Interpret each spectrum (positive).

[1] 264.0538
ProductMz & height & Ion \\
69.034 & 0.06 & C4H5O+ \\
84.045 & 0.09 & C4H6NO+ \\
85.029 & 0.05 & C4H5O2+ \\
86.006 & 0.09 & C3H4NS+ \\
86.097 & 0.09 & C5H12N+ \\
100.039 & 0.10 & C4H6NO2+ \\
120.081 & 0.06 & C8H10N+ \\
132.011 & 0.25 & C4H6NO2S+ \\
168.066 & 0.11 & C8H10NO3+ \\
186.076 & 0.09 & C8H12NO4+ \\
200.038 & 0.12 & C8H10NO3S+ \\
204.087 & 0.45 & C8H14NO5+ \\
210.076 & 0.06 &  \\
222.097 & 0.07 &  \\
228.086 & 0.07 &  \\
246.044 & 0.20 & C9H12NO5S+ \\
246.098 & 0.18 &  \\
264.054 & 1.00 & C9H14NO6S+ precursor \\
Interpretation: Composition C9H14NO6S+; not identified further. Estimated probability 0.99. RT 0.7 min.
Chance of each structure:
  O=C(O)C1CSC(C(=O)C(O)C(O)C(O)CO)N1 as [M+H-H2O]+ (0.49)
  O=C1CS(=O)C=CN1C1OC(CO)C(O)C1O as [M+H]+ (0.08)
  none of these (0.43)

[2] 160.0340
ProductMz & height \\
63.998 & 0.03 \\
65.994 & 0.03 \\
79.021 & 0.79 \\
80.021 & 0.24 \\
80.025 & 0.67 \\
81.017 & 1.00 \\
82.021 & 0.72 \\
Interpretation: Unknown. RT 0.7 min.

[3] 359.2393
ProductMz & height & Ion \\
70.065 & 0.80 & C4H8N+ \\
72.081 & 0.20 & C4H10N+ \\
84.081 & 0.21 & C5H10N+ \\
86.060 & 0.09 & C4H8NO+ \\
86.097 & 0.32 & C5H12N+ \\
127.087 & 0.18 & C6H11N2O+ \\
129.102 & 0.36 & C6H13N2O+ \\
132.102 & 0.10 & C6H14NO2+ \\
147.076 & 0.12 & C5H11N2O3+ \\
155.082 & 0.14 & C7H11N2O2+ \\
175.119 & 0.11 & C6H15N4O2+ \\
187.107 & 0.15 & C8H15N2O3+ \\
189.087 & 0.20 & C7H13N2O4+ \\
203.103 & 0.54 & C8H15N2O4+ \\
211.120 & 0.22 & C11H17NO3+• \\
246.156 & 0.91 & C9H20N5O3+ \\
271.176 & 0.09 & C12H23N4O3+ \\
359.240 & 1.00 & C15H31N6O4+ precursor \\
Interpretation: Tentative composition C15H31N6O4+. Estimated probability 0.85. RT 0.9 min.

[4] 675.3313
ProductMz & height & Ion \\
60.056 & 0.16 &  \\
70.066 & 1.00 & C4H8N+ \\
84.045 & 0.14 & C4H6NO+ \\
86.097 & 0.22 & C5H12N+ \\
102.055 & 0.14 & C4H8NO2+ \\
112.087 & 0.33 & C5H10N3+ \\
115.087 & 0.11 & C5H11N2O+ \\
140.082 & 0.12 & C6H10N3O+ \\
157.109 & 0.13 & C6H13N4O+ \\
199.108 & 0.12 & C9H15N2O3+ \\
215.139 & 0.09 & C10H19N2O3+ \\
226.119 & 0.06 & C10H16N3O3+ \\
227.104 & 0.11 &  \\
241.130 & 0.75 & C10H17N4O3+ \\
241.152 & 0.08 & C8H17N8O+ \\
258.156 & 0.08 & C10H20N5O3+ \\
259.093 & 0.07 &  \\
269.124 & 0.12 &  \\
Interpretation: Likely formula C27H46N8O12 ([M+H]+, ion C27H47N8O12+). Estimated probability 0.97. RT 1.0 min.

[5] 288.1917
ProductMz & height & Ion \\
60.056 & 0.02 &  \\
69.070 & 0.05 & C5H9+ \\
70.066 & 0.09 & C4H8N+ \\
72.081 & 0.47 & C4H10N+ \\
84.081 & 0.03 & C5H10N+ \\
86.097 & 1.00 & C5H12N+ \\
118.086 & 0.11 & C5H12NO2+ \\
129.102 & 0.33 & C6H13N2O+ \\
132.102 & 0.06 & C6H14NO2+ \\
143.118 & 0.49 & C7H15N2O+ \\
157.097 & 0.06 &  \\
171.113 & 0.29 & C8H15N2O2+ \\
175.107 & 0.12 &  \\
175.120 & 0.04 &  \\
189.123 & 0.05 & C8H17N2O3+ \\
271.176 & 0.03 &  \\
Interpretation: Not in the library, but it fragments like Gly-Ile (CCC(C)C(NC(=O)CN)C(=O)O) offset by +99.0684 = +C5H9NO. That gives C13H25N3O4 ([M+H]+). Treat the relationship as a lead only. RT 1.2 min.

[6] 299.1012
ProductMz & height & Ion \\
60.045 & 0.04 &  \\
70.029 & 0.05 & C3H4NO+ \\
70.065 & 0.07 & C4H8N+ \\
84.081 & 0.04 &  \\
86.097 & 0.30 & C5H12N+ \\
110.071 & 0.02 &  \\
126.091 & 0.07 & C7H12NO+ \\
128.107 & 0.03 &  \\
132.102 & 0.03 &  \\
155.118 & 0.17 & C8H15N2O+ \\
172.097 & 0.09 & C8H14NO3+ \\
173.129 & 0.32 & C8H17N2O2+ \\
183.113 & 0.04 &  \\
201.123 & 1.00 & C9H17N2O3+ \\
253.096 & 0.03 &  \\
Interpretation: Likely formula C9H19N2O7P ([M+H]+, ion C9H20N2O7P+). Estimated probability 0.99. RT 1.3 min.

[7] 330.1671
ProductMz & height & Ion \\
60.045 & 0.31 & C2H6NO+ \\
70.065 & 0.25 & C4H8N+ \\
72.081 & 0.50 & C4H10N+ \\
84.044 & 0.18 & C4H6NO+ \\
86.097 & 0.71 & C5H12N+ \\
88.039 & 0.08 & C3H6NO2+ \\
106.050 & 1.00 & C3H8NO3+ \\
129.066 & 0.05 & C5H9N2O2+ \\
141.102 & 0.07 & C7H13N2O+ \\
171.149 & 0.32 & C9H19N2O+ \\
185.165 & 0.17 & C10H21N2O+ \\
197.129 & 0.62 & C10H17N2O2+ \\
199.144 & 0.11 & C10H19N2O2+ \\
211.108 & 0.09 & C10H15N2O3+ \\
213.160 & 0.06 & C11H21N2O2+ \\
225.124 & 0.08 & C11H17N2O3+ \\
231.161 & 0.05 &  \\
312.156 & 0.12 & C14H22N3O5+ \\
Interpretation: Composition C14H24N3O6+; not identified further. Estimated probability 0.97. RT 2.6 min.

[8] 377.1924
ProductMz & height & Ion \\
70.065 & 0.70 & C4H8N+ \\
71.069 & 0.03 &  \\
81.034 & 0.04 & C5H5O+ \\
84.081 & 0.12 & C5H10N+ \\
86.097 & 0.12 & C5H12N+ \\
110.071 & 0.03 &  \\
112.076 & 1.00 & C6H10NO+ \\
120.081 & 0.03 &  \\
169.134 & 0.07 & C9H17N2O+ \\
196.097 & 0.06 & C10H14NO3+ \\
214.108 & 0.04 & C10H16NO4+ \\
215.140 & 0.34 & C10H19N2O3+ \\
232.118 & 0.10 & C10H18NO5+ \\
239.139 & 0.03 &  \\
257.150 & 0.80 & C12H21N2O4+ \\
341.171 & 0.47 & C16H25N2O6+ \\
359.182 & 0.05 & C16H27N2O7+ \\
377.191 & 0.08 & C16H29N2O8+ precursor \\
Interpretation: Level 4: C16H28N2O8 | [M+H]+. RT 3.1 min.

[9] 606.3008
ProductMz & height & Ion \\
70.065 & 0.29 & C4H8N+ \\
86.096 & 0.02 &  \\
102.055 & 0.02 &  \\
130.050 & 0.06 & C5H8NO3+ \\
147.077 & 0.25 & C5H11N2O3+ \\
173.128 & 0.04 &  \\
197.130 & 0.02 &  \\
215.139 & 0.05 & C10H19N2O3+ \\
227.104 & 0.06 & C10H15N2O4+ \\
244.129 & 1.00 & C10H18N3O4+ \\
299.160 & 0.03 &  \\
Interpretation: Composition C25H44N5O12+; not identified further. Estimated probability 0.93. RT 3.2 min.

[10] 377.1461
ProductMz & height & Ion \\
70.066 & 0.05 & C4H8N+ \\
72.081 & 0.03 &  \\
86.097 & 0.03 &  \\
186.103 & 0.05 & C11H12N3+ \\
214.098 & 0.08 & C12H12N3O+ \\
229.098 & 0.08 & C13H13N2O2+ \\
239.082 & 0.03 &  \\
243.088 & 0.02 &  \\
244.096 & 0.20 & C12H12N4O2+• \\
245.104 & 0.02 &  \\
257.104 & 1.00 & C13H13N4O2+ \\
282.088 & 0.07 & C15H12N3O3+ \\
300.099 & 0.04 &  \\
317.113 & 0.03 &  \\
360.120 & 0.18 & C17H18N3O6+ \\
377.146 & 0.08 & C17H21N4O6+ precursor \\
Interpretation: Composition C17H21N4O6+; not identified further. Likely class: Pteridines and derivatives. Estimated probability 1.00. RT 5.2 min.

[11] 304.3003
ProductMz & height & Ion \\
58.066 & 0.16 & C3H8N+ \\
91.054 & 0.43 & C7H7+ \\
212.237 & 0.26 & C14H30N+ \\
230.840 & 0.01 &  \\
300.771 & 0.01 &  \\
304.300 & 1.00 & C21H38N+ precursor \\
Interpretation: Composition C21H38N+; not identified further. Estimated probability 1.00. RT 9.7 min.

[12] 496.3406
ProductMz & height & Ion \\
60.081 & 0.06 & C3H10N+ \\
86.097 & 0.19 & C5H12N+ \\
104.107 & 0.95 & C5H14NO+ \\
125.000 & 0.07 & C2H6O4P+ \\
184.074 & 1.00 & C5H15NO4P+ \\
313.276 & 0.03 &  \\
478.331 & 0.03 &  \\
496.340 & 0.10 & C24H51NO7P+ precursor \\
Interpretation: [M+H]+ of LPC 16:0, C24H50NO7P (rule-based lipid annotation). RT 10.9 min.

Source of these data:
Acquired on: Q Exactive
Preparation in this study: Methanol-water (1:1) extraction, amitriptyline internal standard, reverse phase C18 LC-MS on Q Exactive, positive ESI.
Time: 12 h
Medium: diluted BHI
Setting: anaerobic
Run type: medium control
Treatment: reference chemical mix
Method: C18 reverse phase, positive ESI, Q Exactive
Extract: methanol-water (1:1)
Dataset: Bacteroides thetaiotaomicron
MassIVE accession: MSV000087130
